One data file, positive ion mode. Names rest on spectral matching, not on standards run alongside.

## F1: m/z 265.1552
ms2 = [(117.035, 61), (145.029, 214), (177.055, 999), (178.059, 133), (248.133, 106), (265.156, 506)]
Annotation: Putatively Feruloylputrescine (C14H20N2O3, [M+H]+): C(=Cc1ccc(O)c(OC)c1)C(=O)NCCCCN. RT 113 s.
Peak assignments: 117.035 C8H5O+; 145.029 C9H5O2+; 177.055 C10H9O3+ feruloyl acylium; 265.156 C14H21N2O3+ (precursor)

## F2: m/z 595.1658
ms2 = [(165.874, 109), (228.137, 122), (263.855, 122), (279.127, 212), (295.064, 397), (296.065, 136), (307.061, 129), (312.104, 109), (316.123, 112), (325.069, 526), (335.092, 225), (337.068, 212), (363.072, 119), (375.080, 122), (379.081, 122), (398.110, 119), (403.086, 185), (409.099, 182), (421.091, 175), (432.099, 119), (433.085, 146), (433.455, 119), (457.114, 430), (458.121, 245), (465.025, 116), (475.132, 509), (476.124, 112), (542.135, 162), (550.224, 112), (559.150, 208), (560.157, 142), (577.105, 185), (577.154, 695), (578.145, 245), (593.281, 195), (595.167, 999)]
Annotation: The ion is C27H31O15+. RT 141 s.
Peak assignments: 295.064 C17H11O5+; 307.061 C18H11O5+; 335.092 C20H15O5+; 363.072 C17H15O9+; 375.080 C11H19O14+; 403.086 C16H19O12+; 409.099 C15H21O13+; 457.114 C23H21O10+; 559.150 C27H27O13+ loss of 2 H2O; 577.154 C27H29O14+ loss of H2O; 595.167 C27H31O15+ (precursor)

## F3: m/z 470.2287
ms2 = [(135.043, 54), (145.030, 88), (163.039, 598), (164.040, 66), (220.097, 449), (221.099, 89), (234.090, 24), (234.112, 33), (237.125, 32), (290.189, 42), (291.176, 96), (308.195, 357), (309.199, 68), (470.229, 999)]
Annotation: C25H31N3O6, [M+H]+: Di-caffeoyl-spermidine or an isomer (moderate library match). O=C(C=Cc1ccc(O)c(O)c1)NCCCCNCCCNC(=O)C=Cc1ccc(O)c(O)c1. RT 148 s.
Peak assignments: 163.039 C9H7O3+; 220.097 C12H14NO3+; 234.112 C13H16NO3+; 291.176 C21H23O+; 470.229 C25H32N3O6+ (precursor)

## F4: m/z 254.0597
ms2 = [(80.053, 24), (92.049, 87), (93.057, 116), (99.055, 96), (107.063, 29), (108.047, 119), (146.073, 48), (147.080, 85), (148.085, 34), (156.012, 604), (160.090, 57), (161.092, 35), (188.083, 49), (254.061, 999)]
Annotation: Likely formula C10H11N3O3S ([M+H]+, ion C10H12N3O3S+). Class: Benzene and substituted derivatives. RT 163 s.
Peak assignments: 92.049 C6H6N+; 99.055 C4H7N2O+; 146.073 C8H8N3+; 156.012 C6H6NO2S+ loss of C4H6N2O; 188.083 C10H10N3O+ loss of H2O2S; 254.061 C10H12N3O3S+ (precursor)

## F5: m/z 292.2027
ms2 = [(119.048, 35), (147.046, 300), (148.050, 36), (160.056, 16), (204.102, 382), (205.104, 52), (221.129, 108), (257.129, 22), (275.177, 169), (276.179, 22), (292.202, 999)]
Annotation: The ion is C16H26N3O2+. May be an in-source fragment. RT 168 s.
Peak assignments: 147.046 C9H7O2+; 204.102 C12H14NO2+ loss of C4H12N2; 221.129 C12H17N2O2+ loss of C4H9N; 275.177 C16H23N2O2+ loss of NH3; 292.202 C16H26N3O2+ (precursor)

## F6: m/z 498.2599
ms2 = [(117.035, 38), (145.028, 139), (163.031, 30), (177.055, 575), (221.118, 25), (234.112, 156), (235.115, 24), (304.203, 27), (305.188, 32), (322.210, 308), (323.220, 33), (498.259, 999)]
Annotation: [M+H]+ of C27H35N3O6. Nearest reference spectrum Di-feruloyl-spermidine, COc1cc(C=CC(=O)NCCCCNCCCNC(=O)C=Cc2ccc(O)c(OC)c2)ccc1O; the fit is partial, so an isomer is as likely. RT 175 s.
Peak assignments: 145.028 C9H5O2+; 177.055 C10H9O3+; 234.112 C13H16NO3+; 498.259 C27H36N3O6+ (precursor)

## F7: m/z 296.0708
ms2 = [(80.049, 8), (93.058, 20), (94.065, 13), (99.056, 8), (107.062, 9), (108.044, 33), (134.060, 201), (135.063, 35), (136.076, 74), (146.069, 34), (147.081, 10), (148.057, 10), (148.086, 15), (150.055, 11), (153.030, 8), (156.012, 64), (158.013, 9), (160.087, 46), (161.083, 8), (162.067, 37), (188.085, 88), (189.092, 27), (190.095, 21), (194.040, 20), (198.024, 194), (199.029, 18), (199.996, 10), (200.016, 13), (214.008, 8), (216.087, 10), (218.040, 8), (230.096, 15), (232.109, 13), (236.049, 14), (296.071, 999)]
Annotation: Level 2: Acetyl-sulfamethoxazole | C12H13N3O4S | [M+H]+ | CC(=O)Nc1ccc(S(=O)(=O)Nc2cc(C)on2)cc1. Class: Benzenoids / Benzene and substituted derivatives. RT 182 s.
Peak assignments: 99.056 C4H7N2O+ from *Nc1cc(C)on1; 108.044 C6H6NO+; 134.060 C8H8NO+ from *c1ccc(NC(C)=O)cc1; 136.076 C8H10NO+ from *c1ccc(NC(C)=O)cc1; 147.081 C10H11O+; 148.086 C8H10N3+; 150.055 C8H8NO2+; 156.012 C6H6NO2S+; 160.087 C9H10N3+; 162.067 C8H8N3O+; 198.024 C8H8NO3S+ from *S(=O)(=O)c1ccc(NC(C)=O)cc1; 200.016 C11H6NOS+ loss of CH8N2O3; 230.096 C12H12N3O2+ loss of H2O2S; 232.109 C12H14N3O2+ loss of O2S; 236.049 C10H10N3O2S+ loss of C2H4O2; 296.071 C12H14N3O4S+ (precursor)

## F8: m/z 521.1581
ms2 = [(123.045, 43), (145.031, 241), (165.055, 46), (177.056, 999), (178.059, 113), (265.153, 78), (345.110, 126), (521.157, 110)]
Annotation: Likely formula C24H28N2O9S ([M+H]+, ion C24H29N2O9S+). Class: Cinnamic acids and derivatives. RT 184 s.
Chance of each structure for C24H28N2O9S [M+H]+: 0.14 COc1cc(C=CC(=O)NCCCCNC(=O)C=Cc2ccc(OS(=O)(=O)O)c(OC)c2)ccc1O (in silico); 0.86 none of these
Peak assignments: 123.045 C7H7O2+; 145.031 C6H9O2S+; 165.055 C9H9O3+; 177.056 C10H9O3+; 521.157 C24H29N2O9S+ (precursor)

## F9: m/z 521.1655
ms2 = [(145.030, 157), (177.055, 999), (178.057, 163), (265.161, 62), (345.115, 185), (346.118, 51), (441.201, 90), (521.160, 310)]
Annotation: Likely formula C24H28N2O9S ([M+H]+, ion C24H29N2O9S+). RT 185 s.
Chance of each structure for C24H28N2O9S [M+H]+: 0.14 COc1cc(C=CC(=O)NCCCCNC(=O)C=Cc2ccc(OS(=O)(=O)O)c(OC)c2)ccc1O (in silico); 0.86 none of these
Peak assignments: 145.030 C9H5O2+; 177.055 C10H9O3+; 441.201 C24H29N2O6+ loss of SO3; 521.160 C24H29N2O9S+ (precursor)

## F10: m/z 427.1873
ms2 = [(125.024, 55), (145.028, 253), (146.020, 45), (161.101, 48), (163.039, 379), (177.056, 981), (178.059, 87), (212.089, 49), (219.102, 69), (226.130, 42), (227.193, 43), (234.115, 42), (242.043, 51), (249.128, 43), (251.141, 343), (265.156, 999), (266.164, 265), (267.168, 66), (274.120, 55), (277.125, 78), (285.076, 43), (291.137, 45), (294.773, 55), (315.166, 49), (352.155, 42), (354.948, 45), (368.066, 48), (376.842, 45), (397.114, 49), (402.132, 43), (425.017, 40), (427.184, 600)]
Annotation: Likely formula C23H26N2O6 ([M+H]+, ion C23H27N2O6+). Class: Phenols. RT 193 s.
Chance of each structure for C23H26N2O6 [M+H]+: 0.20 COc1cc(C=CC(=O)NCCCCNC(=O)C=Cc2ccc(O)c(O)c2)ccc1O (in silico); 0.80 none of these
Peak assignments: 125.024 C6H5O3+; 145.028 C9H5O2+; 163.039 C9H7O3+; 177.056 C10H9O3+; 219.102 C13H15O3+; 234.115 C13H16NO3+; 242.043 C13H8NO4+; 249.128 C18H17O+; 251.141 C13H19N2O3+; 265.156 C14H21N2O3+; 277.125 C19H17O2+; 285.076 C16H13O5+; 352.155 C21H22NO4+ loss of C2H5NO2; 427.184 C23H27N2O6+ (precursor)

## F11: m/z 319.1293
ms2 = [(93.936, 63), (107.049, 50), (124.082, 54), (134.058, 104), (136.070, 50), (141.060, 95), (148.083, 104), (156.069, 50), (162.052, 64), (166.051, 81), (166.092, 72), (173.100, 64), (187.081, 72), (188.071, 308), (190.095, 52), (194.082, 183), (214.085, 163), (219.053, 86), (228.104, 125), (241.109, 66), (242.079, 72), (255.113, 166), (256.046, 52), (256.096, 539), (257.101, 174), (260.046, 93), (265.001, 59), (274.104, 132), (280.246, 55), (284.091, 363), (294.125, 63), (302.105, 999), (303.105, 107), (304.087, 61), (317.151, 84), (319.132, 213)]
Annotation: The ion is C16H19N2O5+. RT 197 s.
Peak assignments: 107.049 C7H7O+; 166.051 C8H8NO3+; 188.071 C11H10NO2+; 194.082 C10H12NO3+; 228.104 C14H14NO2+ loss of C2H5NO3; 241.109 C12H17O5+ loss of C4H2N2; 255.113 C15H15N2O2+ loss of CH2O2 + H2O; 256.096 C15H14NO3+ loss of CH5NO2; 284.091 C16H14NO4+ loss of H2O + NH3; 302.105 C16H16NO5+ loss of NH3; 319.132 C16H19N2O5+ (precursor)

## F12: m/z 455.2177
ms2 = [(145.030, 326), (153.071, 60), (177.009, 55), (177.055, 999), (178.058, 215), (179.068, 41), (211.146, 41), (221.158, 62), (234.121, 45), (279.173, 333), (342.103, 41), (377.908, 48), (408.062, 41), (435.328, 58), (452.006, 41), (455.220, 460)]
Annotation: Likely formula C25H30N2O6 ([M+H]+, ion C25H31N2O6+). RT 217 s.
Peak assignments: 145.030 C9H5O2+; 153.071 C12H9+; 177.055 C10H9O3+; 179.068 C5H11N2O5+; 211.146 C11H19N2O2+; 455.220 C25H31N2O6+ (precursor)

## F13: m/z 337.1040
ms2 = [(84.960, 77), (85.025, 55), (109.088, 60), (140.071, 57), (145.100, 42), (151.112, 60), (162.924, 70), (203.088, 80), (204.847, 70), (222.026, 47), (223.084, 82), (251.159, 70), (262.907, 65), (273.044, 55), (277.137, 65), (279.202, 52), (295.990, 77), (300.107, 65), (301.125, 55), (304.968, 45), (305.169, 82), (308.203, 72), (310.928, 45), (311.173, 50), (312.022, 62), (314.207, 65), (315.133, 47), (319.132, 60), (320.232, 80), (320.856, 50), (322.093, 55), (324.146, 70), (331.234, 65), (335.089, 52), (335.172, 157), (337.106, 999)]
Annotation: No confident match or formula. RT 222 s.

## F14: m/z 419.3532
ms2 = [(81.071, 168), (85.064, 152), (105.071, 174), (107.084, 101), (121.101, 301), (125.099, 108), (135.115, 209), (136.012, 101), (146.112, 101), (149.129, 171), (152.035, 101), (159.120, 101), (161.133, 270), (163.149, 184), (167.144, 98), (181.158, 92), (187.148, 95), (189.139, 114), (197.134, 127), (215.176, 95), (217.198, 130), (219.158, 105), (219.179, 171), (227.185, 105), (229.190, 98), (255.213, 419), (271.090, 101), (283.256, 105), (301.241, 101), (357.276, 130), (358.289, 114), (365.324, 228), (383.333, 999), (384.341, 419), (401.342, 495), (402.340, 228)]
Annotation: The ion is C27H47O3+. Class: Steroids and steroid derivatives. RT 311 s.
Peak assignments: 81.071 C6H9+; 85.064 C5H9O+; 105.071 C8H9+; 121.101 C9H13+; 161.133 C12H17+; 163.149 C12H19+; 167.144 C11H19O+; 181.158 C12H21O+; 187.148 C14H19+; 197.134 C15H17+; 357.276 C24H37O2+ loss of C3H10O; 365.324 C27H41+ loss of 3 H2O; 383.333 C27H43O+ loss of 2 H2O; 401.342 C27H45O2+ loss of H2O

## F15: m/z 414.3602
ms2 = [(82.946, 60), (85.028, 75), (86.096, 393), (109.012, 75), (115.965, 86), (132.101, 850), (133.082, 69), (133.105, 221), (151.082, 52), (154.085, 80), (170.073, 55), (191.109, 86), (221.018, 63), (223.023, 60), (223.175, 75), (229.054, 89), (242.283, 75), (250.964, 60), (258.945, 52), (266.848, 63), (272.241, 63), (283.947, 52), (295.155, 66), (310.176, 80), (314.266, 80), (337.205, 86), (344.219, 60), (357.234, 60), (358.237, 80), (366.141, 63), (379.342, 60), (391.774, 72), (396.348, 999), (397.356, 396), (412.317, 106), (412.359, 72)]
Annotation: The ion is C24H48NO4+. RT 386 s.
Peak assignments: 85.028 C4H5O2+; 86.096 C5H12N+; 132.101 C6H14NO2+; 154.085 C8H12NO2+; 191.109 C12H15O2+; 242.283 C16H36N+; 396.348 C24H46NO3+ loss of H2O

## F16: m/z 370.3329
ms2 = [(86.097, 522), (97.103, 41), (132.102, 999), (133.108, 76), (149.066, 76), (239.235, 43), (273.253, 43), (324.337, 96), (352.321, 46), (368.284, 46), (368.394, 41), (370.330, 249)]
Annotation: Likely formula C22H43NO3 ([M+H]+, ion C22H44NO3+). Class: Carboxylic acids and derivatives. RT 446 s.
Chance of each structure for C22H43NO3 [M+H]+: 0.30 Leu-C16:0, CCCCCCCCCCCCCCCC(=O)NC(CC(C)C)C(=O)O; 0.09 N-Palmitoyl isoleucine, CCCCCCCCCCCCCCCC(=O)NC(C(=O)O)C(C)CC; 0.61 none of these
Peak assignments: 86.097 C5H12N+; 97.103 C7H13+; 132.102 C6H14NO2+; 352.321 C22H42NO2+ loss of H2O; 370.330 C22H44NO3+ (precursor)

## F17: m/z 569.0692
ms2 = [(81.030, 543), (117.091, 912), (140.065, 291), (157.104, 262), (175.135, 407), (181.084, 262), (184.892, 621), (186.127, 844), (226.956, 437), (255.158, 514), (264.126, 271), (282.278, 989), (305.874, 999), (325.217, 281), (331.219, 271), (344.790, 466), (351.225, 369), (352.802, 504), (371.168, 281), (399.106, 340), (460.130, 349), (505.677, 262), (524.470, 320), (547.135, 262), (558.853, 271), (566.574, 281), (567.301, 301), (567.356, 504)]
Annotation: No annotation. RT 517 s.

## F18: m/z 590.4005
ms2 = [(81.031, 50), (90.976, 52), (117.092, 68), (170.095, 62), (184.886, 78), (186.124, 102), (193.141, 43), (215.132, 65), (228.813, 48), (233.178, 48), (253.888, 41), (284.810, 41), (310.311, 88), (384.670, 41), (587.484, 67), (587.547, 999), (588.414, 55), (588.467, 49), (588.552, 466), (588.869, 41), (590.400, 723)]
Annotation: Not annotated. RT 525 s.

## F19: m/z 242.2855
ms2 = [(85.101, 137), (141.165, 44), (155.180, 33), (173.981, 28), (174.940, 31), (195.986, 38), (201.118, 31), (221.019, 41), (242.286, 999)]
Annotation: The ion is C16H36N+. Class: Organonitrogen compounds. RT 608 s.
Peak assignments: 85.101 C6H13+; 141.165 C10H21+; 155.180 C11H23+ loss of C5H13N; 242.286 C16H36N+ (precursor)

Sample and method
Organism or sample type: Homo sapiens
Acquired on: impact
Preparation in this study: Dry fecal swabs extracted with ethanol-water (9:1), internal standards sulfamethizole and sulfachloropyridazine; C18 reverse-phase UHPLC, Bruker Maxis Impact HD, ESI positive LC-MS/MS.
Extract: ethanol-water (9:1)
Method: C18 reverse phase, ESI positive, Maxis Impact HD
Time: day 24
Material: feces
Clinical group: healthy
Dataset: Malawi Legume Study
